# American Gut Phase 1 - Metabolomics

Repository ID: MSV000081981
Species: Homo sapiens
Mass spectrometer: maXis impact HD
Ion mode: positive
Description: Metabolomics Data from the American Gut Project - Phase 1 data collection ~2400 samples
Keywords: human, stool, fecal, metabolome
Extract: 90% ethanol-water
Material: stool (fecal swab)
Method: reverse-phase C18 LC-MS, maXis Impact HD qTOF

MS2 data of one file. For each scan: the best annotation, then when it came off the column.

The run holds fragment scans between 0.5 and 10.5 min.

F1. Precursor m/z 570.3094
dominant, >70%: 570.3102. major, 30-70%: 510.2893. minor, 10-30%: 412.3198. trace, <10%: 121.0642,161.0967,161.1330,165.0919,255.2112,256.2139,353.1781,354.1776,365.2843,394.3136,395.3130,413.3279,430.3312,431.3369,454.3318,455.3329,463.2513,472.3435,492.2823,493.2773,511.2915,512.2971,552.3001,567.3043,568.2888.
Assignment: C29H48NO8S+; most likely C29H47NO8S as [M+H]+. No structure assigned. Likely class: Steroids and steroid derivatives. RT = 3.75 min.
Peaks:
570.3102 C29H48NO8S+ (precursor)
552.3001 C29H46NO7S+ loss of H2O
510.2893 C27H44NO6S+ loss of C2H4O2
493.2773 C27H41O8+ loss of C2H7NS
472.3435 C29H46NO4+ loss of H2O4S
463.2513 C26H39O5S+
430.3312 C27H44NO3+
413.3279 C24H45O5+
412.3198 C27H42NO2+
394.3136 C24H44NOS+
365.2843 C26H37O+
353.1781 C19H29O4S+
255.2112 C19H27+
165.0919 C10H13O2+
161.1330 C12H17+
161.0967 C11H13O+
121.0642 C8H9O+

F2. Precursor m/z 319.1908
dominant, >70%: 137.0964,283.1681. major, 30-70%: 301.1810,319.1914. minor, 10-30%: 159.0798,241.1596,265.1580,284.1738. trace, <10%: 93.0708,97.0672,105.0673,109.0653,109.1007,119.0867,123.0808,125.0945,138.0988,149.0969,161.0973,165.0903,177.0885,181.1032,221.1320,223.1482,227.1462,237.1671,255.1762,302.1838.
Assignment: C19H27O4+; most likely C19H26O4 as [M+H]+. No structure assigned. RT = 3.25 min.
Peaks:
319.1914 C19H27O4+ (precursor)
301.1810 C19H25O3+ loss of H2O
283.1681 C19H23O2+ loss of 2 H2O
265.1580 C19H21O+ loss of 3 H2O
255.1762 C18H23O+ loss of CH2O2 + H2O
241.1596 C17H21O+ loss of C2H6O3
223.1482 C17H19+ loss of C2H8O4
221.1320 C17H17+ loss of C2H10O4
165.0903 C10H13O2+
159.0798 C11H11O+
149.0969 C10H13O+
137.0964 C9H13O+
123.0808 C8H11O+
109.1007 C8H13+
109.0653 C7H9O+
93.0708 C7H9+

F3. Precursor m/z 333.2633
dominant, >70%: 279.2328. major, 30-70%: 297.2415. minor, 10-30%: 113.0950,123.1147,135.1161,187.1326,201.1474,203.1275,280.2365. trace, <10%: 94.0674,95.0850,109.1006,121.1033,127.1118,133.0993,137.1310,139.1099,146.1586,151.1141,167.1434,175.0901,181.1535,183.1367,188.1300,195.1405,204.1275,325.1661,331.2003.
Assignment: C18H37O5+; most likely C18H36O5 as [M+H]+. No structure assigned. Likely class: Fatty Acyls. RT = 4.77 min.
Chance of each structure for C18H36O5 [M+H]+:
10,11,12-trihydroxyoctadecanoic acid, CCCCCCC(O)C(O)C(O)CCCCCCCCC(=O)O (9%)
9,11,12-trihydroxyoctadecanoic acid, CCCCCCC(O)C(O)CC(O)CCCCCCCC(=O)O (4%)
9,10,12-trihydroxyoctadecanoic acid, CCCCCCC(O)CC(O)C(O)CCCCCCCC(=O)O (4%)
Isophloionolic acid, O=C(O)CCCCCCCC(O)C(O)CCCCCCCCO (3%)
something else (80%)
Peaks:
297.2415 C18H33O3+ loss of 2 H2O
279.2328 C18H31O2+ loss of 3 H2O
203.1275 C10H19O4+
187.1326 C10H19O3+
167.1434 C11H19O+
135.1161 C10H15+
127.1118 C8H15O+
109.1006 C8H13+
95.0850 C7H11+

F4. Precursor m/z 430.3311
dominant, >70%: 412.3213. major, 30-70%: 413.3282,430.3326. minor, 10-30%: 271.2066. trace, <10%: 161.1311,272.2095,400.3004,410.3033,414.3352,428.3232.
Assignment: C27H44NO3+; most likely C27H43NO3 as [M+H]+. No structure assigned. Likely class: Steroids and steroid derivatives. RT = 4.29 min.
Chance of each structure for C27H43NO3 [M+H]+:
CC1CNC2C(C)C3C(CC4C5CCC6CC(=O)CCC6(C)C5CCC43C)OC2(O)C1 (in silico) (10%)
CC1CNC2C(C)C3CCC4C5CCC6CC(O)CCC6(C)C5CC4(C)C3OC23OC13 (4%)
CC1CNC2(OC3CC4C5CCC6CC(=O)CCC6(C)C5CCC4(C)C3C2C)C(O)C1 (in silico) (3%)
something else (83%)
Peaks:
430.3326 C27H44NO3+ (precursor)
413.3282 C27H43NO2+•
412.3213 C27H42NO2+ loss of H2O
271.2066 C19H27O+

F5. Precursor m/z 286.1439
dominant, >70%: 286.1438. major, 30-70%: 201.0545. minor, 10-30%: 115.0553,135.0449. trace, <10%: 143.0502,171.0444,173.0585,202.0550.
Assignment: Neutral formula C17H19NO3 ([M+H]+); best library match Piperine, SMILES O=C(C=CC=Cc1ccc2c(c1)OCO2)N1CCCCC1. (Alkaloids and derivatives). RT = 4.96 min.
Peaks:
286.1438 C17H20NO3+ (precursor)
201.0545 C12H9O3+ loss of C5H11N
171.0444 C11H7O2+
143.0502 C10H7O+
135.0449 C8H7O2+
115.0553 C9H7+

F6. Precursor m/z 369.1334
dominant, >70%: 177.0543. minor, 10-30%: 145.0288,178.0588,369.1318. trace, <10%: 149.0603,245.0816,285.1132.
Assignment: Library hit: curcumin; C21H20O6; [M+H]+; COc1cc(C=CC(=O)CC(=O)C=Cc2ccc(O)c(OC)c2)ccc1O. Ambiguous: COc1cc(C=CC(=O)C=C(O)C=Cc2ccc(O)c(OC)c2)ccc1O fits too. Compound class: Diarylheptanoids. RT = 4.10 min.
Peaks:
369.1318 C21H21O6+ (precursor)
285.1132 C17H17O4+ loss of C4H4O2
245.0816 C14H13O4+
177.0543 C10H9O3+
145.0288 C9H5O2+

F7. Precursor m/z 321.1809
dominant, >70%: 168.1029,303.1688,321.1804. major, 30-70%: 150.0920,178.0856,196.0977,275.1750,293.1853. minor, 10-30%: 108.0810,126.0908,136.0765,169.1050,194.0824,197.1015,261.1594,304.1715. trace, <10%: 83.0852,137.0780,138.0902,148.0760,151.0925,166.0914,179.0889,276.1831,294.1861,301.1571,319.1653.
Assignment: C17H25N2O4+; most likely C17H24N2O4 as [M+H]+. No structure assigned. RT = 3.49 min.
Peaks:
321.1804 C17H25N2O4+ (precursor)
303.1688 C17H23N2O3+ loss of H2O
293.1853 C16H25N2O3+ loss of CO
275.1750 C16H23N2O2+ loss of CH2O2
261.1594 C15H21N2O2+ loss of C2H4O2
196.0977 C10H14NO3+
194.0824 C10H12NO3+
178.0856 C10H12NO2+
168.1029 C9H14NO2+
150.0920 C9H12NO+
148.0760 C9H10NO+
136.0765 C8H10NO+
126.0908 C7H12NO+
108.0810 C7H10N+
83.0852 C6H11+

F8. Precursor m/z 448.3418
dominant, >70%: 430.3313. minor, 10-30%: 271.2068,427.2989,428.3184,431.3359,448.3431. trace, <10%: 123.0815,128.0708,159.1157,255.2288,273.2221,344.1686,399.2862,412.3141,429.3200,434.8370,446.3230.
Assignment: The ion is C27H46NO4+. Likely class: Steroids and steroid derivatives. RT = 3.78 min.
Peaks:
448.3431 C27H46NO4+ (precursor)
430.3313 C27H44NO3+ loss of H2O
273.2221 C19H29O+
271.2068 C19H27O+
128.0708 C6H10NO2+
123.0815 C8H11O+

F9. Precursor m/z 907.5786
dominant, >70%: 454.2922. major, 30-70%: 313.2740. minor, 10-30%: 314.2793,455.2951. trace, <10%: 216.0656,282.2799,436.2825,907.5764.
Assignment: The ion is C42H89N2O14P2+. Likely class: Glycerophospholipids. RT = 5.82 min.
Peaks:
907.5764 C42H89N2O14P2+ (precursor)
454.2922 C21H45NO7P+
313.2740 C19H37O3+
282.2799 C18H36NO+
216.0656 C12H10NO3+

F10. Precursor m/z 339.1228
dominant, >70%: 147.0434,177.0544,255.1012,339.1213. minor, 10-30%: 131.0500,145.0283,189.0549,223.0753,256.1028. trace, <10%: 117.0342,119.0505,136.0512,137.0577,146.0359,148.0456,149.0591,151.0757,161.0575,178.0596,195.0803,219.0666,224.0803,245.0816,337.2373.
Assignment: Putatively Demethoxycurcumin (C20H18O5, [M+H]+): COc1cc(C=CC(=O)CC(=O)C=Cc2ccc(O)cc2)ccc1O. (Diarylheptanoids). RT = 4.96 min.
Peaks:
339.1213 C20H19O5+ (precursor)
255.1012 C16H15O3+ loss of C4H4O2
245.0816 C14H13O4+ loss of C6H6O
223.0753 C15H11O2+
219.0666 C12H11O4+
195.0803 C14H11O+
189.0549 C11H9O3+
177.0544 C10H9O3+ feruloyl acylium
151.0757 C9H11O2+
149.0591 C9H9O2+
147.0434 C9H7O2+ coumaroyl acylium
145.0283 C9H5O2+
131.0500 C9H7O+

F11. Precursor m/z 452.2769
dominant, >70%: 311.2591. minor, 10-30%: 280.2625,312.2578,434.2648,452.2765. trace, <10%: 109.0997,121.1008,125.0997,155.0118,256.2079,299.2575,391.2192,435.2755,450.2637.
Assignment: Lipid: LPE 16:1 (C21H42NO7P, [M+H]+). The chain is known only by its carbons and double bonds. RT = 5.41 min.
Peaks:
452.2765 C21H43NO7P+ (precursor)
434.2648 C21H41NO6P+ loss of H2O
311.2591 C19H35O3+
299.2575 C18H35O3+
280.2625 C18H34NO+
121.1008 C9H13+

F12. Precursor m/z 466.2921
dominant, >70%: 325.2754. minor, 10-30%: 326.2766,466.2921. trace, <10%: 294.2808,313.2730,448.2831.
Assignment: lysophosphatidylethanolamine; LPE 17:1; C22H44NO7P; [M+H]+. The chain is known only by its carbons and double bonds. RT = 5.63 min.
Peaks:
466.2921 C22H45NO7P+ (precursor)
448.2831 C22H43NO6P+ loss of H2O
325.2754 C20H37O3+
313.2730 C19H37O3+
294.2808 C19H36NO+

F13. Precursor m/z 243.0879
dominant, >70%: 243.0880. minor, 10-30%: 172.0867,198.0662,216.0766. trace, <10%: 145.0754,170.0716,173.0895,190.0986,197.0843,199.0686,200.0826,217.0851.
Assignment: [M+H]+, C12H10N4O2, Cc1cc2nc3[nH]c(=O)[nH]c(=O)c3nc2cc1C, lumichrome [level 2]. (Organoheterocyclic compounds / Pteridines and derivatives). RT = 3.10 min.
Peaks:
243.0880 C12H11N4O2+ (precursor)
216.0766 C11H10N3O2+ loss of HCN
200.0826 C11H10N3O+ loss of HNCO
198.0662 C11H8N3O+ loss of CH3NO
172.0867 C10H10N3+ loss of C2HNO2
170.0716 C10H8N3+ loss of C2H3NO2
145.0754 C9H9N2+ loss of C3H2N2O2

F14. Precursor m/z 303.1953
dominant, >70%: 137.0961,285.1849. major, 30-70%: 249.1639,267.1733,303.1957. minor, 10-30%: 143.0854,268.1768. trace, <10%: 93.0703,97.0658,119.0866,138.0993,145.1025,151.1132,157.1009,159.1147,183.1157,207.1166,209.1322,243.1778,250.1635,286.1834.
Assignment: The ion is C19H27O3+. RT = 3.83 min.
Peaks:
303.1957 C19H27O3+ (precursor)
285.1849 C19H25O2+ loss of H2O
267.1733 C19H23O+ loss of 2 H2O
249.1639 C19H21+ loss of 3 H2O
209.1322 C16H17+ loss of C3H10O3
207.1166 C16H15+ loss of C3H12O3
157.1009 C12H13+
143.0854 C11H11+
137.0961 C9H13O+
119.0866 C9H11+
97.0658 C6H9O+
93.0703 C7H9+

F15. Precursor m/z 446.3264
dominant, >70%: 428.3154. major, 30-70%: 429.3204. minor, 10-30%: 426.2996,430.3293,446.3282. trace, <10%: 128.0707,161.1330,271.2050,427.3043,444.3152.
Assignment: The ion is C27H44NO4+. Likely class: Steroids and steroid derivatives. RT = 3.83 min.
Peaks:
446.3282 C27H44NO4+ (precursor)
428.3154 C27H42NO3+ loss of H2O
271.2050 C19H27O+
161.1330 C12H17+
128.0707 C6H10NO2+

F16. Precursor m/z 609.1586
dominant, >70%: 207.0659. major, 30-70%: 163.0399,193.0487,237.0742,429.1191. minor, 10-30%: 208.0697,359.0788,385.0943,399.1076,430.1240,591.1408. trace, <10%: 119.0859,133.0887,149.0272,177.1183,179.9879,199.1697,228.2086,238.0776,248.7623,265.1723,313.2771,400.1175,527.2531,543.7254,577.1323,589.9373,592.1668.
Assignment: C31H29O13+; most likely C31H28O13 as [M+H]+. No structure assigned. RT = 5.69 min.
Peaks:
577.1323 C30H25O12+ loss of CH4O
430.1240 C22H22O9+•
429.1191 C22H21O9+
399.1076 C21H19O8+
385.0943 C20H17O8+
207.0659 C11H11O4+
193.0487 C10H9O4+
163.0399 C9H7O3+
119.0859 C9H11+

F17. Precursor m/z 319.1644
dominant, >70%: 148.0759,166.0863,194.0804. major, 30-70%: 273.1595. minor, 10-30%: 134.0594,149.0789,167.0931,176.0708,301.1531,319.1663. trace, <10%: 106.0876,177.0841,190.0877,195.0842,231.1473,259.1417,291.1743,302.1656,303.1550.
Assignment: C17H23N2O4+; most likely C17H22N2O4 as [M+H]+. No structure assigned. RT = 3.36 min.
Peaks:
319.1663 C17H23N2O4+ (precursor)
301.1531 C17H21N2O3+ loss of H2O
273.1595 C16H21N2O2+ loss of CH2O2
194.0804 C10H12NO3+
176.0708 C10H10NO2+
166.0863 C9H12NO2+
148.0759 C9H10NO+
134.0594 C8H8NO+
